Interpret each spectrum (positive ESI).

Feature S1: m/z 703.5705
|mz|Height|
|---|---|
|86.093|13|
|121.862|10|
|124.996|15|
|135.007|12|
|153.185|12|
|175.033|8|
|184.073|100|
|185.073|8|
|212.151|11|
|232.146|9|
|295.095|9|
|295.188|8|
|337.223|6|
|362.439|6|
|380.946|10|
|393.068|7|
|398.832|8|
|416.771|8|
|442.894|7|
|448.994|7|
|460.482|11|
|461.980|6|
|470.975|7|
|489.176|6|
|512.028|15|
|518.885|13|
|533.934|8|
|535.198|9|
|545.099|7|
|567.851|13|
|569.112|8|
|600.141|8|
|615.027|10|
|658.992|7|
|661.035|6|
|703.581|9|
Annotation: Lipid: SM 34:1;O2 (C39H79N2O6P, [M+H]+). tR 6.8 min.
Fragment ions: m/z 184.073 C5H15NO4P+; m/z 337.223 C15H34N2O4P+; m/z 703.581 precursor

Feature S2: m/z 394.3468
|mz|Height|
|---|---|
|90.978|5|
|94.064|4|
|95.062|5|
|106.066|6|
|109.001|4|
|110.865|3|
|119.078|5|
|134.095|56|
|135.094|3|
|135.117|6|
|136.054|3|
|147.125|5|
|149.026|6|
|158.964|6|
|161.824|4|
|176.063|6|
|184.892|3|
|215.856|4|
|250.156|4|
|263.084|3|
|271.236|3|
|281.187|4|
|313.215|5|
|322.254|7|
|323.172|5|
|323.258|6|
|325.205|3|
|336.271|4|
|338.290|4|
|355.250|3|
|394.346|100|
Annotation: Ion C28H44N+, likely [M+H]+ of C28H43N; structure open. Likely class: Benzene and substituted derivatives. tR 10.6 min.
Structure candidates for C28H43N [M+H]+, most likely first: DODPA, CC(C)(C)CC(C)(C)c1ccc(Nc2ccc(C(C)(C)CC(C)(C)C)cc2)cc1, p=30%; CCC(C)CC(C)(C)c1ccc(Nc2ccc(C(C)(C)CC(C)(C)C)cc2)cc1, p=5%; other, p=65%
Fragment ions: m/z 94.064 C6H8N+; m/z 106.066 C7H8N+; m/z 134.095 C9H12N+; m/z 135.117 C10H15+; m/z 322.254 C23H32N+; m/z 394.346 precursor

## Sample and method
Acquired on: maXis
This injection: run type: blank
Project: CF Strains Todd Hewitt Agar
Accession: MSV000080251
